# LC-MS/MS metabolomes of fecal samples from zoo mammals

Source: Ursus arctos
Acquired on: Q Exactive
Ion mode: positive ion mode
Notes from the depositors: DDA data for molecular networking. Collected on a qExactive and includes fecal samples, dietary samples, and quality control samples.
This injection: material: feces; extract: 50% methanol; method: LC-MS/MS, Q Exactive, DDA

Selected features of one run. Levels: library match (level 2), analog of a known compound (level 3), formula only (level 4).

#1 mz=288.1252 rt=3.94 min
- 33-100%: 99.0804 [C6H11O+ loss of C7H11NO3S]; 166.1227 [C10H16NO+ loss of C3H6O3S]; 167.1066 [C10H15O2+ loss of C3H7NO2S]; 183.0838 [C10H15OS+ loss of C3H7NO3]; 184.1332 [C10H18NO2+ loss of C3H4O2S]; 288.1255 [C13H22NO4S+ precursor]
- 8-33%: 71.0856 [C5H11+]; 88.0393 [C3H6NO2+]; 119.0856 [C9H11+ loss of C4H11NO4S]; 139.0211 [C7H7OS+ loss of C6H15NO3]; 184.1694 [C11H22NO+ loss of C2O3S]; 202.0892 [C9H16NO2S+ loss of C4H6O2]; 222.9932; 224.1103 [C12H18NOS+ loss of CH2O2 + H2O]
-> Composition C13H22NO4S+; not identified further. Class: Carboxylic acids and derivatives.

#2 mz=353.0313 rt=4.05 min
- 33-100%: 273.0753 [C15H13O5+ loss of SO3]
- 8-33%: 147.0440 [C9H7O2+]; 153.0181 [C7H5O4+]
- 0-8%: 148.0039; 205.1221; 353.0316 [C15H13O8S+ precursor]
-> Likely formula C15H12O8S ([M+H]+, ion C15H13O8S+).

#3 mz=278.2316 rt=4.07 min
- 33-100%: 278.2324 [C14H32NO4+ precursor]
- 8-33%: 186.1852 [C11H24NO+ loss of C3H8O3]; 230.2115 [C13H28NO2+ loss of CH4O2]
- 0-8%: 58.0654 [C3H8N+]; 74.0601 [C3H8NO+]; 86.0599 [C4H8NO+ loss of C10H24O3]; 88.0759 [C4H10NO+ loss of C10H22O3]; 104.0708 [C4H10NO2+ loss of C10H22O2]; 147.0445; 149.0233; 166.1073 [C6H16NO4+ loss of C8H16]; 193.0760; 235.1691; 260.2216
-> Composition C14H32NO4+; not identified further. Class: Organonitrogen compounds.

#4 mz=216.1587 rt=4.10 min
- 33-100%: 198.1487 [C11H20NO2+ loss of H2O]
- 8-33%: 135.1167 [C10H15+ loss of CH7NO3]; 152.1433 [C10H18N+ loss of CH2O2 + H2O]; 153.1273 [C10H17O+ loss of CH5NO2]; 170.1539 [C10H20NO+ loss of CH2O2]; 180.1382 [C11H18NO+ loss of 2 H2O]
- 0-8%: 69.0699 [C5H9+ loss of C6H13NO3]; 81.0699; 97.0647 [C6H9O+ loss of C5H13NO2]; 133.9270; 151.9376; 163.1117 [C11H15O+ loss of 2 H2O + NH3]; 193.0761; 199.1328
-> Likely formula C11H21NO3 ([M+H]+, ion C11H22NO3+).
Possible structures for C11H21NO3 [M+H]+ (probability): 11-amino-11-oxoundecanoic acid, NC(=O)CCCCCCCCCC(=O)O (in silico) (0.19) | 11-amino-2-oxoundecanoic acid, NCCCCCCCCCC(=O)C(=O)O (0.03) | something else (0.78)

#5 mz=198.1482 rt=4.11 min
- 33-100%: 135.1167 [C10H15+ loss of CH5NO2]; 152.1434 [C10H18N+ loss of CH2O2]; 153.1274 [C10H17O+ loss of CH3NO]; 198.1487 [C11H20NO2+ precursor]
- 8-33%: 69.0700 [C5H9+ loss of C6H11NO2]; 81.0699 [C6H9+ loss of C5H11NO2]; 93.0699 [C7H9+ loss of C4H11NO2]; 97.0647 [C6H9O+ loss of C5H11NO]; 107.0855 [C8H11+ loss of C3H9NO2]; 111.1168 [C8H15+ loss of C3H5NO2]; 125.0024; 158.0027; 170.1539 [C10H20NO+ loss of CO]; 180.1380 [C11H18NO+ loss of H2O]
-> Composition C11H20NO2+; not identified further.

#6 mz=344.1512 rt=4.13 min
- 33-100%: 177.1272 [C12H17O+ loss of C4H9NO4S]; 191.1428 [C13H19O+ loss of C3H7NO4S]
- 8-33%: 126.0219 [C2H8NO3S+]; 135.0803 [C9H11O+]; 163.0753 [C10H11O2+ loss of C6H15NO3S]; 219.1377 [C14H19O2+ loss of C2H7NO3S]
- 0-8%: 137.0960 [C9H13O+]; 159.1168; 173.1325; 193.1584; 201.1270; 288.0894 [C12H18NO5S+ loss of C4H8]; 344.1516 [C16H26NO5S+ precursor]
-> Likely formula C16H25NO5S ([M+H]+, ion C16H26NO5S+).

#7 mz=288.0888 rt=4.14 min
- 33-100%: 135.0803 [C9H11O+ loss of C3H7NO4S]; 137.0960 [C9H13O+ loss of C3H5NO4S]; 163.0753 [C10H11O2+ loss of C2H7NO3S]
- 8-33%: 126.0219 [C2H8NO3S+ loss of C10H10O2]; 288.0896 [C12H18NO5S+ precursor]
- 0-8%: 95.0855; 107.0856 [C8H11+ loss of C4H7NO5S]; 108.0110; 222.9928; 246.0786
-> Likely formula C12H17NO5S ([M+H]+, ion C12H18NO5S+).

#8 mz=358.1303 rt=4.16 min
- 33-100%: 163.1117 [C11H15O+ loss of C5H9NO5S]; 191.1064 [C12H15O2+ loss of C4H9NO4S]; 205.1222 [C13H17O2+ loss of C3H7NO4S]; 233.1169 [C14H17O3+ loss of C2H7NO3S]; 316.1211 [C14H22NO5S+ loss of C2H2O]; 358.1312 [C16H24NO6S+ precursor]
- 8-33%: 126.0219 [C2H8NO3S+]; 135.0440 [C8H7O2+]; 149.0597 [C9H9O2+]; 151.0753 [C9H11O2+]; 179.1430 [C12H19O+ loss of C4H5NO5S]; 209.1171 [C12H17O3+ loss of C4H7NO3S]
- 0-8%: 71.0855 [C5H11+]; 177.1271 [C12H17O+ loss of C4H7NO5S]
-> Tentative composition C16H24NO6S+.

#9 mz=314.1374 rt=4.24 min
- 33-100%: 177.0546 [C10H9O3+ loss of C8H11NO]
- 8-33%: 121.0648 [C8H9O+ loss of C10H11NO3]; 145.0283 [C9H5O2+ loss of C9H15NO2]
- 0-8%: 199.0387; 217.0494 [C12H9O4+ loss of C6H11N]; 314.1352 [C18H20NO4+ precursor]
-> Composition C18H20NO4+; not identified further. Class: Phenols.

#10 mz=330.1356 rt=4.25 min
- 33-100%: 179.1429 [C12H19O+ loss of C3H5NO4S]; 205.1222 [C13H17O2+ loss of C2H7NO3S]
- 8-33%: 163.1117 [C11H15O+ loss of C4H9NO4S]; 288.1259 [C13H22NO4S+ loss of C2H2O]
- 0-8%: 70.0288; 108.0113; 126.0219; 177.1273 [C12H17O+ loss of C3H7NO4S]; 330.1367 [C15H24NO5S+ precursor]
-> Tentative composition C15H24NO5S+.
Possible structures for C15H25NO6S [M+H-H2O]+ (probability): CCCCCc1cc(C)c(C(O)CC(=O)NCCS(=O)(=O)O)o1 (in silico) (0.11) | something else (0.89)

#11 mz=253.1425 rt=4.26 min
- 33-100%: 197.0807 [C10H13O4+ loss of C4H8]; 235.1326 [C14H19O3+ loss of H2O]; 253.1430 [C14H21O4+ precursor]
- 8-33%: 69.0335 [C4H5O+ loss of C10H16O3]; 81.0699 [C6H9+ loss of C8H12O4]; 104.1070; 109.0649 [C7H9O+ loss of C7H12O3]; 121.0648 [C8H9O+ loss of C6H12O3]; 151.0755 [C9H11O2+ loss of C5H10O2]; 181.0863 [C10H13O3+ loss of C4H8O]; 189.1273 [C13H17O+ loss of CH2O2 + H2O]; 193.0861 [C11H13O3+ loss of C3H8O]; 207.1381 [C13H19O2+ loss of CH2O2]; 211.1316
-> Composition C14H21O4+; not identified further.

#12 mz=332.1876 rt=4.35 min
- 33-100%: 69.0700 [C5H9+]; 81.0699 [C6H9+]; 83.0855 [C6H11+]; 95.0855 [C7H11+]; 109.1012 [C8H13+]; 123.1168 [C9H15+]
- 8-33%: 55.0546 [C4H7+]; 97.1012 [C7H13+]; 105.0698 [C8H9+]; 107.0855 [C8H11+]; 147.1166 [C11H15+ loss of C5H15NO4S]; 179.1792 [C13H23+ loss of C3H7NO4S]; 189.1638 [C14H21+ loss of C2H9NO4S]; 207.1738 [C14H23O+ loss of C2H7NO3S]
-> Composition C16H30NO4S+; not identified further.

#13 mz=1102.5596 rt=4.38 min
- 33-100%: 85.0284 [C4H5O2+]; 129.0545 [C6H9O3+]
- 8-33%: 81.0699 [C6H9+]; 83.0492 [C5H7O+]; 95.0855 [C7H11+]; 107.0854 [C8H11+]; 109.1011 [C8H13+]; 111.0440 [C6H7O2+]; 119.0856 [C9H11+]; 121.1011 [C9H13+]; 127.0389 [C6H7O3+]; 145.0495 [C6H9O4+]; 147.0651 [C6H11O4+]; 239.0913 [C12H15O5+]
-> [M+NH4]+ of C50H84O25. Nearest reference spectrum Capsianoside ii, C=CC(C)(CCC=C(C)CCC=C(C)CCC=C(C)COC1OC(C)C(O)C(OC2OC(COC3OC(C)C(O)C(O)C3O)C(O)C(O)C2O)C1O)OC1OC(CO)C(O)C(O)C1OC1OC(CO)C(O)C(O)C1O; the fit is partial, so an isomer is as likely. Belongs to Lipids and lipid-like molecules > Prenol lipids.

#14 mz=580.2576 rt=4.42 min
- 33-100%: 85.0284 [C4H5O2+]; 93.0699 [C7H9+]; 107.0855 [C8H11+]; 127.0389 [C6H7O3+]; 135.1168 [C10H15+]
- 8-33%: 79.0543 [C6H7+]; 91.0543 [C7H7+]; 97.0284 [C5H5O2+]; 105.0181 [C3H5O4+]; 109.0284 [C6H5O2+]; 145.0495 [C6H9O4+]; 159.0288 [C6H7O5+]
- 0-8%: 87.0078 [C3H3O3+]; 231.0517
-> Likely formula C25H38O14 ([M+NH4]+, ion C25H42NO14+). Class: Prenol lipids.

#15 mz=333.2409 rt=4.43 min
- 33-100%: 255.2107 [C19H27+ loss of C2H6O3]; 273.2208 [C19H29O+ loss of C2H4O2]
- 8-33%: 147.1168 [C11H15+ loss of C10H18O3]; 285.2208 [C20H29O+ loss of CH4O2]; 297.2207 [C21H29O+ loss of 2 H2O]; 315.2312 [C21H31O2+ loss of H2O]; 333.2421 [C21H33O3+ precursor]
- 0-8%: 135.1170; 145.1017; 159.1169 [C12H15+ loss of C9H18O3]; 161.1325 [C12H17+ loss of C9H16O3]; 267.2104 [C20H27+ loss of CH6O3]; 279.2094
-> Composition C21H33O3+; not identified further.
Possible structures for C21H32O3 [M+H]+ (probability): 17-Hydroxypregnane-3,20-dione, CC(=O)C1(O)CCC2C3CCC4CC(=O)CCC4(C)C3CCC21C (0.07) | CC12CCC(O)CC1=CCC1C2CCC2(C)C1CCC21OC1CO (0.04) | CC(=O)C12OC1CC1C3CCC4CC(O)CCC4(C)C3CCC12C (0.04) | Epiandrosterone acetate, CC(=O)OC1CCC2(C)C(CCC3C4CCC(=O)C4(C)CCC32)C1 (0.03) | something else (0.82)

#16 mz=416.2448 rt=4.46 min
- 33-100%: 135.1168 [C10H15+]; 277.2159 [C18H29O2+ loss of C3H9NO3S]
- 8-33%: 81.0698 [C6H9+]; 93.0699 [C7H9+]; 95.0855 [C7H11+]; 107.0855 [C8H11+]; 109.1011 [C8H13+]; 121.1011 [C9H13+]; 122.0269 [C3H8NO2S+]; 147.1167 [C11H15+]; 149.1324 [C11H17+]; 259.2050 [C18H27O+ loss of C3H11NO4S]; 291.1771 [C18H27OS+ loss of C3H11NO4]
- 0-8%: 398.2355 [C21H36NO4S+ loss of H2O]
-> Composition C21H38NO5S+; not identified further.

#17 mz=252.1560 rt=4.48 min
- 33-100%: 252.1574 [C12H23NNaO3+ precursor]
- 8-33%: 104.1070 [C5H14NO+ loss of C7H9NaO2]; 136.0616
- 0-8%: 113.0714; 115.0870; 132.1019 [C6H14NO2+ loss of C6H9NaO]; 149.0123; 158.8716; 195.0708; 197.1129; 207.0947; 211.1469; 221.0882; 237.1116
-> Composition C12H23NNaO3+; not identified further. This ion alone may not settle the call.

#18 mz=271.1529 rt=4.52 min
- 33-100%: 179.1065 [C11H15O2+ loss of C3H8O3]; 235.1329 [C14H19O3+ loss of 2 H2O]; 253.1431 [C14H21O4+ loss of H2O]; 271.1527 [C14H23O5+ precursor]
- 8-33%: 81.0699 [C6H9+ loss of C8H14O5]; 95.0853 [C7H11+ loss of C7H12O5]; 109.1010 [C8H13+ loss of C6H10O5]; 147.1167 [C11H15+ loss of C3H8O5]; 151.1116 [C10H15O+ loss of C4H8O4]; 161.1321 [C12H17+ loss of C2H6O5]; 193.1222 [C12H17O2+ loss of C2H6O3]; 197.1167 [C11H17O3+ loss of C3H6O2]; 207.1377 [C13H19O2+ loss of CH2O2 + H2O]; 215.1801
-> Composition C14H23O5+; not identified further.

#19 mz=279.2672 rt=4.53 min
- 33-100%: 69.0699 [C5H9+]; 81.0699 [C6H9+ loss of C13H26O]; 95.0854 [C7H11+ loss of C12H24O]; 109.1012 [C8H13+ loss of C11H22O]; 123.1170 [C9H15+ loss of C10H20O]; 137.1327 [C10H17+ loss of C9H18O]; 279.2677 [C19H35O+ precursor]
- 8-33%: 57.0703 [C4H9+]; 97.1014 [C7H13+ loss of C12H22O]; 111.1168 [C8H15+ loss of C11H20O]; 135.1165 [C10H15+ loss of C9H20O]; 149.0233; 149.1324 [C11H17+ loss of C8H18O]; 191.1790 [C14H23+ loss of C5H12O]
-> Composition C19H35O+; not identified further.

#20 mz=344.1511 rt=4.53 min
- 33-100%: 193.1586 [C13H21O+ loss of C3H5NO4S]; 219.1377 [C14H19O2+ loss of C2H7NO3S]
- 8-33%: 177.1273 [C12H17O+ loss of C4H9NO4S]; 191.1429 [C13H19O+ loss of C3H7NO4S]; 302.1417 [C14H24NO4S+ loss of C2H2O]; 344.1520 [C16H26NO5S+ precursor]
- 0-8%: 126.0217; 135.0802; 151.1483; 326.1419
-> Tentative composition C16H26NO5S+.
